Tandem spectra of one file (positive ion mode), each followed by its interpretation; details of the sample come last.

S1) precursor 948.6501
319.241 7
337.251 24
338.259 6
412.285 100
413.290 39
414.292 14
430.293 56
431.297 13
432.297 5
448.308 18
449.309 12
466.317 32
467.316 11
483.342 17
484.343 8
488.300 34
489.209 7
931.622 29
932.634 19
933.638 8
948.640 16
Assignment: Ion formula C52H90N3O12+; adduct and structure open. This ion alone may not settle the call. Retention 3.1 min.
Peak assignments: 932.634 C52H88N2O12+•; 931.622 C52H87N2O12+ loss of NH3; 488.300 C28H42NO6+; 483.342 C26H47N2O6+; 467.316 C30H43O4+; 466.317 C26H44NO6+; 449.309 C23H45O8+; 412.285 C26H38NO3+; 338.259 C22H32N3+; 319.241 C24H31+

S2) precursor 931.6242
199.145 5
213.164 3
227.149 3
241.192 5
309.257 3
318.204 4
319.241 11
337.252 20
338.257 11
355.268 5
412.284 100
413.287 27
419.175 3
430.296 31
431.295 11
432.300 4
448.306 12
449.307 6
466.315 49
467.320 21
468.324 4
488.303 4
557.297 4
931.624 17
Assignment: Ion formula C52H87N2O12+; adduct and structure open. Likely class: Steroids and steroid derivatives. Retention 3.1 min.
Peak assignments: 931.624 C52H87N2O12+ precursor; 557.297 C28H45O11+; 466.315 C26H44NO6+; 448.306 C26H42NO5+; 431.295 C30H39O2+; 430.296 C26H40NO4+; 412.284 C26H38NO3+; 338.257 C19H34N2O3+•; 337.252 C24H33O+; 319.241 C24H31+; 241.192 C13H25N2O2+; 199.145 C10H19N2O2+

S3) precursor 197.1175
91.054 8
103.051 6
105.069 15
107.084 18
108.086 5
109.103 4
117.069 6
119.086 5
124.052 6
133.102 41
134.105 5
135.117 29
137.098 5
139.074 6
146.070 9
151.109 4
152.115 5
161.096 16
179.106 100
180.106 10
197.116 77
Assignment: Ion formula C11H17O3+; adduct and structure open. Retention 2.7 min.
Peak assignments: 197.116 C11H17O3+ precursor; 179.106 C11H15O2+ loss of H2O; 161.096 C11H13O+ loss of 2 H2O; 135.117 C10H15+ loss of CH2O3; 133.102 C10H13+ loss of CH2O2 + H2O; 119.086 C9H11+ loss of C2H6O3; 107.084 C8H11+ loss of C3H6O3; 105.069 C8H9+ loss of C3H8O3; 91.054 C7H7+ loss of C4H10O3

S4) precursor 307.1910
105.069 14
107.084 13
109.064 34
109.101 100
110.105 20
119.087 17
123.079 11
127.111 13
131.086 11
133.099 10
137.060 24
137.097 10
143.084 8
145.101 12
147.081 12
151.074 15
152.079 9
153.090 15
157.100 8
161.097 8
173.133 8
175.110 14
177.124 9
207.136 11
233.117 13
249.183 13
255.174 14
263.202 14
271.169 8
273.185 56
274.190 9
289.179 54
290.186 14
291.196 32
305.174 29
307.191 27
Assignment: Ion formula C18H27O4+; adduct and structure open. Retention 3.0 min.
Peak assignments: 307.191 C18H27O4+ precursor; 290.186 C18H26O3+•; 289.179 C18H25O3+ loss of H2O; 271.169 C18H23O2+ loss of 2 H2O; 249.183 C16H25O2+ loss of C2H2O2; 233.117 C14H17O3+ loss of C4H10O; 173.133 C13H17+ loss of C5H10O4; 161.097 C11H13O+ loss of C7H14O3; 147.081 C10H11O+ loss of C8H16O3; 145.101 C11H13+ loss of C7H14O4; 137.097 C9H13O+ loss of C9H14O3; 137.060 C8H9O2+ loss of C10H18O2; 131.086 C10H11+ loss of C8H16O4; 127.111 C8H15O+ loss of C10H12O3; 119.087 C9H11+ loss of C9H16O4; 109.101 C8H13+ loss of C10H14O4; 109.064 C7H9O+ loss of C11H18O3

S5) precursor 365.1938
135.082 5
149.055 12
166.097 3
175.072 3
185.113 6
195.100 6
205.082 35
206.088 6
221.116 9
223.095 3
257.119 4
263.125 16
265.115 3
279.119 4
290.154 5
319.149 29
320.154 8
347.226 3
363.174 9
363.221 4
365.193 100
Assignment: Likely formula C18H30O6 ([M+Na]+, ion C18H30NaO6+). Retention 3.3 min.
Peak assignments: 365.193 C18H30NaO6+ precursor; 319.149 C16H24NaO5+ loss of C2H6O; 279.119 C13H20NaO5+ loss of C5H10O; 263.125 C13H20NaO4+ loss of C5H10O2; 205.082 C10H14NaO3+ loss of C8H16O3; 195.100 C9H16NaO3+ loss of C9H14O3; 175.072 C9H12NaO2+ loss of C9H18O4

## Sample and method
Sample origin: Cyanobacteria
Mass spectrometer: maXis
Study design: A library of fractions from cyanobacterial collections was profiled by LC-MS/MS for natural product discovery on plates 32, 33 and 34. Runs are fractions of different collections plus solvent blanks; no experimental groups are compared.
Title: Cyanobacteria Plate 32 33 34
Tags: cyanobacterial extracts
Repository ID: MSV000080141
